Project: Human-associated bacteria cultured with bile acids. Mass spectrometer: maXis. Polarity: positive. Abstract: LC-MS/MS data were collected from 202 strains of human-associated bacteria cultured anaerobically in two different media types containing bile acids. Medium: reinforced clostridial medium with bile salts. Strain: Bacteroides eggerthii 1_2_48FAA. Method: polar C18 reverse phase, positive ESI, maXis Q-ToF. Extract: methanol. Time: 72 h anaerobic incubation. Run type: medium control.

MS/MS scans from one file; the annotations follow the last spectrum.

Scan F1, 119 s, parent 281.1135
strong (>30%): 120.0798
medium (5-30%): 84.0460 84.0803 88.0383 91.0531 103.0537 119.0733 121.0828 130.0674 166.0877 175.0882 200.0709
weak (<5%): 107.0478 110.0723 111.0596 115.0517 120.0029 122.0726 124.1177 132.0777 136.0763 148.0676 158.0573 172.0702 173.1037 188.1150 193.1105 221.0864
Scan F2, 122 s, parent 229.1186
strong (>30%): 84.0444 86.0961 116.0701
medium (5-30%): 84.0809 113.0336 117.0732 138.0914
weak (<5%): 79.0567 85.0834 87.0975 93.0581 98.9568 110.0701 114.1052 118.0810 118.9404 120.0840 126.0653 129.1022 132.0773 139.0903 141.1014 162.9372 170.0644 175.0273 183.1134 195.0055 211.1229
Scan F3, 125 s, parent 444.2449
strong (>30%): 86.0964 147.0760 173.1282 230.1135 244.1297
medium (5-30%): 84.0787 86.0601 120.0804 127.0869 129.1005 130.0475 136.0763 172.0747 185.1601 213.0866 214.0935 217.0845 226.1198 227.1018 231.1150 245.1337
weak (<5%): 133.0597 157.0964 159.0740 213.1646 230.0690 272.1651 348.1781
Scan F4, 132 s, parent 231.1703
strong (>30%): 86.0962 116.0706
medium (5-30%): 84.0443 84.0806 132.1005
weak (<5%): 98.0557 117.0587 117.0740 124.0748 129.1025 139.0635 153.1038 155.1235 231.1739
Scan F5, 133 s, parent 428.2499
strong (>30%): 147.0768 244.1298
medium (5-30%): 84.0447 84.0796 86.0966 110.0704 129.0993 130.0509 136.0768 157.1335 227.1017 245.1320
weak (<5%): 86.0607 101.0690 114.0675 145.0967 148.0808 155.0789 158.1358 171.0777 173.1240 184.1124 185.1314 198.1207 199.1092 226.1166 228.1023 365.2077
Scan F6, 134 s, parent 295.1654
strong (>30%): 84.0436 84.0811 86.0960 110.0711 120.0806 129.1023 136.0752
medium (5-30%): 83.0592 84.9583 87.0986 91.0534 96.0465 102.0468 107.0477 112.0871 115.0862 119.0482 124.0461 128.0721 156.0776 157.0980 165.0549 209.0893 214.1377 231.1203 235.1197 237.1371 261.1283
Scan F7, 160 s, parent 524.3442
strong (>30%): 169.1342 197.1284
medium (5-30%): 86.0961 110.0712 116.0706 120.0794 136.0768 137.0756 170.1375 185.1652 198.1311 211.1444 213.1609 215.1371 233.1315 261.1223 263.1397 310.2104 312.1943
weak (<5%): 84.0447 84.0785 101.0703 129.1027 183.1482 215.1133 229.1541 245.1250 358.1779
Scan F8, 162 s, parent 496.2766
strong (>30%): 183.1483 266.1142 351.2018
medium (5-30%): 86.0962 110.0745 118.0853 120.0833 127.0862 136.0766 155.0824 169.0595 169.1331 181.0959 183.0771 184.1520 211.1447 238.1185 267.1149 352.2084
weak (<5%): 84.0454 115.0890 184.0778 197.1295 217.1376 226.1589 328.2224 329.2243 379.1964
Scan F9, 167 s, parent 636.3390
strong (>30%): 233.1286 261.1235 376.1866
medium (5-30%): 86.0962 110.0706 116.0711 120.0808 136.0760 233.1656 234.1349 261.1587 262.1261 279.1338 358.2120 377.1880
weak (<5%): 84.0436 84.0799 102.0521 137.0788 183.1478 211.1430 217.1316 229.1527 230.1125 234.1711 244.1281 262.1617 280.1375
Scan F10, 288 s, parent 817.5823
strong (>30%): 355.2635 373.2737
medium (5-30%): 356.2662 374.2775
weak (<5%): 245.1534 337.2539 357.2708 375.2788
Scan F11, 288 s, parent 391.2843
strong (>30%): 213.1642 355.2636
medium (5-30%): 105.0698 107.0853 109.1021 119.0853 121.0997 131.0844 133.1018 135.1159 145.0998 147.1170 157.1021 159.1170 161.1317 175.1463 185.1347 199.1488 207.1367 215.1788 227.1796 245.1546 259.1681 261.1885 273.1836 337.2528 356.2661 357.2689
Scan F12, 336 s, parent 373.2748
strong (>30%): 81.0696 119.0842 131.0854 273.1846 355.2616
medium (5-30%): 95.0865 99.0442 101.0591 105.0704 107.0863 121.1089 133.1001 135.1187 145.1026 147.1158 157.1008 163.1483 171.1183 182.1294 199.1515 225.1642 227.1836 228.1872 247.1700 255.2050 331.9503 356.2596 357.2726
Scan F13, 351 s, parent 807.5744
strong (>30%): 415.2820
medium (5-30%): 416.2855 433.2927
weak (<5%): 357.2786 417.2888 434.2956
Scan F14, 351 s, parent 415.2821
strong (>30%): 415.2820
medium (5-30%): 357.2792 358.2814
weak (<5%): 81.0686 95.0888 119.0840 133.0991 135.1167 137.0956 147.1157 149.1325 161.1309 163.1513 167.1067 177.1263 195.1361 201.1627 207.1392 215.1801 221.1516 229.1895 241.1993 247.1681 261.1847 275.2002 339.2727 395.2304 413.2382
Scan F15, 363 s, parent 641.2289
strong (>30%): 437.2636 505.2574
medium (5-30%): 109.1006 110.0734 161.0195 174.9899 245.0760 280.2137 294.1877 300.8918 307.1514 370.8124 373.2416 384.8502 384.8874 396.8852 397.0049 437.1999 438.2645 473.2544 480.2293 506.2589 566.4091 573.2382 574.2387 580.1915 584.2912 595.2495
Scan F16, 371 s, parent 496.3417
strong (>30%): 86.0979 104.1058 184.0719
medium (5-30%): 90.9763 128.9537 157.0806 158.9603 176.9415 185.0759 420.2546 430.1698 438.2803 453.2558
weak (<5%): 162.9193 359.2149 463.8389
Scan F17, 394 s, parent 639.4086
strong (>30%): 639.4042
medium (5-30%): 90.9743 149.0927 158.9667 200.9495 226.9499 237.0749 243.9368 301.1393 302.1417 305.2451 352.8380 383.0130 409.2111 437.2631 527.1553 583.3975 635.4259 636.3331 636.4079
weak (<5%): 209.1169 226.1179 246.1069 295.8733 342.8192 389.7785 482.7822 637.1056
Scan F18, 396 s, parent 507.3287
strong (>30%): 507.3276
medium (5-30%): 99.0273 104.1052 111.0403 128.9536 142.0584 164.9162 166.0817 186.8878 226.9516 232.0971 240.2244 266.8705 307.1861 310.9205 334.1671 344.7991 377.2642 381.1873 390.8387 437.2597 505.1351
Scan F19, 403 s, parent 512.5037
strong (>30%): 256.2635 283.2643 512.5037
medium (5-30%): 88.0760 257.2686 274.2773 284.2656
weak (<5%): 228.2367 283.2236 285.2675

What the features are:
F1 (281.1135): Asp-Phe, NC(CC(=O)O)C(=O)NC(Cc1ccccc1)C(=O)O or a close isomer (C13H16N2O5, [M+H]+). Likely class: Carboxylic acids and derivatives.
Assigned peaks: 84.0803 = C5H10N+; 103.0537 = C8H7+; 120.0798 = C8H10N+; 200.0709 = C12H10NO2+ loss of CH7NO3
Ranked candidates for C13H16N2O5 [M+H]+: 0.94 Asp-Phe, NC(CC(=O)O)C(=O)NC(Cc1ccccc1)C(=O)O; 0.06 something else
F2 (229.1186): Composition C10H17N2O4+; not identified further.
Assigned peaks: 84.0444 = C4H6NO+; 84.0809 = C5H10N+; 86.0961 = C5H12N+; 113.0336 = C4H5N2O2+; 116.0701 = C5H10NO2+; 138.0914 = C8H12NO+ loss of C2H5NO3; 141.1014 = C7H13N2O+ loss of C3H4O3
F3 (444.2449): C19H34N5O7+; most likely C19H33N5O7 as [M+H]+. No structure assigned.
Assigned peaks: 86.0601 = C4H8NO+; 86.0964 = C5H12N+; 120.0804 = C8H10N+; 127.0869 = C6H11N2O+; 136.0763 = C8H10NO+; 147.0760 = C5H11N2O3+; 157.0964 = C7H13N2O2+; 173.1282 = C8H17N2O2+; 213.0866 = C9H13N2O4+; 213.1646 = C16H21+; 214.0935 = C7H12N5O3+; 227.1018 = C10H15N2O4+; 230.1135 = C9H16N3O4+; 244.1297 = C10H18N3O4+; 272.1651 = C17H22NO2+; 348.1781 = C14H26N3O7+ loss of C5H8N2
F4 (231.1703): C11H23N2O3+; most likely C11H22N2O3 as [M+H]+. No structure assigned.
Assigned peaks: 84.0443 = C4H6NO+; 84.0806 = C5H10N+; 86.0962 = C5H12N+; 116.0706 = C5H10NO2+
F5 (428.2499): C19H34N5O6+; most likely C19H33N5O6 as [M+H]+. No structure assigned.
Assigned peaks: 84.0447 = C4H6NO+; 86.0966 = C5H12N+; 110.0704 = C5H8N3+; 147.0768 = C5H11N2O3+; 157.1335 = C8H17N2O+; 227.1017 = C10H15N2O4+; 244.1298 = C10H18N3O4+
Ranked candidates for C19H33N5O6 [M+H]+: 0.13 CCC(C)C(NC(=O)C(C)N)C(=O)N1CCCC1C(=O)NC(CCC(N)=O)C(=O)O (in silico); 0.08 CC(C)CC(NC(=O)C(C)N)C(=O)N1CCCC1C(=O)NC(CCC(N)=O)C(=O)O (in silico); 0.79 something else
F6 (295.1654): C15H23N2O4+; most likely C15H22N2O4 as [M+H]+. No structure assigned.
Assigned peaks: 84.0436 = C4H6NO+; 84.0811 = C5H10N+; 86.0960 = C5H12N+; 91.0534 = C7H7+; 102.0468 = C8H6+•; 115.0862 = C5H11N2O+; 119.0482 = C8H7O+; 120.0806 = C8H10N+; 129.1023 = C6H13N2O+; 136.0752 = C8H10NO+; 157.0980 = C7H13N2O2+; 165.0549 = C9H9O3+; 235.1197 = C13H17NO3+•; 237.1371 = C13H19NO3+•
Ranked candidates for C15H22N2O4 [M+H]+: 0.20 H-Leu-Tyr-OH, CC(C)CC(N)C(=O)NC(Cc1ccc(O)cc1)C(=O)O; 0.04 Ile-Tyr, CCC(C)C(N)C(=O)NC(Cc1ccc(O)cc1)C(=O)O; 0.76 something else
F7 (524.3442): C26H46N5O6+; most likely C26H45N5O6 as [M+H]+. No structure assigned.
Assigned peaks: 84.0447 = C4H6NO+; 86.0961 = C5H12N+; 101.0703 = C4H9N2O+; 110.0712 = C5H8N3+; 116.0706 = C5H10NO2+; 129.1027 = C6H13N2O+; 169.1342 = C9H17N2O+; 183.1482 = C10H19N2O+; 185.1652 = C10H21N2O+; 197.1284 = C10H17N2O2+; 211.1444 = C11H19N2O2+; 213.1609 = C11H21N2O2+; 215.1133 = C8H15N4O3+; 229.1541 = C11H21N2O3+; 233.1315 = C18H17+; 245.1250 = C9H17N4O4+; 261.1223 = C14H17N2O3+; 263.1397 = C14H19N2O3+; 312.1943 = C17H28O5+•
Ranked candidates for C26H45N5O6 [M+H]+: 0.45 CC(C)CC(NC(=O)C(N)C(C)C)C(=O)N1CCCC1C(=O)NC(C(=O)N1CCCC1C(=O)O)C(C)C; 0.05 CCC(C)C(NC(=O)C(N)C(C)C)C(=O)N1CCCC1C(=O)NC(C(=O)N1CCCC1C(=O)O)C(C)C (in silico); 0.50 something else
F8 (496.2766): C23H38N5O7+; most likely C23H37N5O7 as [M+H]+. No structure assigned.
Assigned peaks: 84.0454 = C4H6NO+; 86.0962 = C5H12N+; 127.0862 = C6H11N2O+; 136.0766 = C8H10NO+; 155.0824 = C7H11N2O2+; 169.0595 = C5H7N5O2+•; 169.1331 = C9H17N2O+; 183.0771 = C8H11N2O3+; 183.1483 = C10H19N2O+; 197.1295 = C10H17N2O2+; 211.1447 = C11H19N2O2+; 238.1185 = C11H16N3O3+; 266.1142 = C12H16N3O4+; 328.2224 = C16H30N3O4+; 351.2018 = C17H27N4O4+; 352.2084 = C14H30N3O7+; 379.1964 = C18H27N4O5+
Ranked candidates for C23H37N5O7 [M+H]+: 0.15 CCC(C)C(NC(=O)C1CCCN1C(=O)CNC(=O)C1CCC(=O)N1)C(=O)NC(C(=O)O)C(C)C (in silico); 0.04 CC(C)CC(NC(=O)C1CCCN1C(=O)CNC(=O)C1CCC(=O)N1)C(=O)NC(C(=O)O)C(C)C (in silico); 0.81 something else
F9 (636.3390): C34H46N5O7+; most likely C34H45N5O7 as [M+H]+. No structure assigned.
Assigned peaks: 86.0962 = C5H12N+; 110.0706 = C5H8N3+; 116.0711 = C5H10NO2+; 120.0808 = C8H10N+; 136.0760 = C8H10NO+; 233.1286 = C13H17N2O2+; 233.1656 = C14H21N2O+; 261.1235 = C14H17N2O3+; 261.1587 = C15H21N2O2+; 279.1338 = C14H19N2O4+; 358.2120 = C20H28N3O3+; 376.1866 = C19H26N3O5+
Ranked candidates for C34H45N5O7 [M+H]+: 0.07 CCC(C)C(NC(=O)C(N)Cc1ccccc1)C(=O)N1CCCC1C(=O)NC(Cc1ccc(O)cc1)C(=O)N1CCCC1C(=O)O (in silico); 0.05 CC(C)CC(NC(=O)C(N)Cc1ccccc1)C(=O)N1CCCC1C(=O)NC(Cc1ccc(O)cc1)C(=O)N1CCCC1C(=O)O (in silico); 0.88 something else
F10 (817.5823): Composition C48H81O10+; not identified further.
Assigned peaks: 355.2635 = C24H35O2+; 373.2737 = C24H37O3+
Ranked candidates for C24H40O5 [2M+H]+: 0.30 cholic acid, CC(CCC(=O)O)C1CCC2C3C(O)CC4CC(O)CCC4(C)C3CC(O)C12C; 0.70 something else
F11 (391.2843): C24H40O5, seen as [M+H-H2O]+. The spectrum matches cholic acid, C(CC(C)C1CCC2C3C(O)CC4CC(O)CCC4(C)C3CC(O)C12C)C(=O)O (MSI level 2). The spectrum does not separate it from CC(CCC(=O)O)C1CCC2(O)C3C(O)CC4CC(O)CCC4(C)C3CCC12C.
Assigned peaks: 105.0698 = C8H9+; 107.0853 = C8H11+; 109.1021 = C8H13+; 119.0853 = C9H11+; 133.1018 = C10H13+; 135.1159 = C10H15+; 147.1170 = C11H15+; 157.1021 = C12H13+; 159.1170 = C12H15+; 161.1317 = C12H17+; 199.1488 = C15H19+; 207.1367 = C13H19O2+; 213.1642 = C16H21+; 215.1788 = C16H23+; 227.1796 = C17H23+; 245.1546 = C16H21O2+; 259.1681 = C17H23O2+; 273.1836 = C18H25O2+; 337.2528 = C24H33O+ loss of 3 H2O; 355.2636 = C24H35O2+ loss of 2 H2O
F12 (373.2748): Composition C24H37O3+; not identified further. Likely class: Steroids and steroid derivatives.
Assigned peaks: 81.0696 = C6H9+; 95.0865 = C7H11+; 99.0442 = C5H7O2+; 101.0591 = C5H9O2+; 105.0704 = C8H9+; 107.0863 = C8H11+; 131.0854 = C10H11+; 157.1008 = C12H13+; 163.1483 = C12H19+; 225.1642 = C17H21+; 228.1872 = C17H24+•; 247.1700 = C16H23O2+; 273.1846 = C18H25O2+; 355.2616 = C24H35O2+ loss of H2O
F13 (807.5744): Composition C48H80NaO8+; not identified further.
F14 (415.2821): ChenoDeoxyCholic acid, CC(CCC(=O)O)C1CCC2C3C(O)CC4CC(O)CCC4(C)C3CCC12C or a close isomer (C24H40O4, [M+Na]+). Likely class: Steroids and steroid derivatives.
Assigned peaks: 135.1167 = C10H15+; 137.0956 = C9H13O+; 149.1325 = C11H17+; 167.1067 = C10H15O2+; 195.1361 = C10H20NaO2+; 201.1627 = C15H21+; 207.1392 = C13H19O2+; 215.1801 = C16H23+; 221.1516 = C12H22NaO2+; 261.1847 = C17H25O2+; 275.2002 = C18H27O2+; 357.2792 = C24H37O2+ loss of H3NaO2; 415.2820 = precursor
Ranked candidates for C24H40O4 [M+Na]+: 0.30 Deoxycholic acid, CC(CCC(=O)O)C1CCC2C3CCC4CC(O)CCC4(C)C3CC(O)C12C; 0.06 ChenoDeoxyCholic acid, CC(CCC(=O)O)C1CCC2C3C(O)CC4CC(O)CCC4(C)C3CCC12C; 0.05 CC(CCC(=O)O)C1CCC2C3CCC4CC(O)CCC4(C)C3C(O)CC12C; 0.03 Hyodeoxycholic acid, CC(CCC(=O)O)C1CCC2C3CC(O)C4CC(O)CCC4(C)C3CCC12C; 0.56 something else
F15 (641.2289): Formula C34H35F3N2O5S ([M+H]+), rings plus double bonds: 17. No structure assigned.
Assigned peaks: 109.1006 = C8H13+; 574.2387 = C34H34F2NO5+ loss of H2FNS
F16 (496.3417): Fragments are those of a lysophosphatidylcholine. Mass fits LPC 16:0, C24H50NO7P, as [M+H]+.
F17 (639.4086): Unassigned.
F18 (507.3287): Not annotated.
F19 (512.5037): Composition C32H66NO3+; not identified further.
Assigned peaks: 88.0760 = C4H10NO+; 256.2635 = C16H34NO+; 283.2643 = C18H35O2+; 512.5037 = precursor
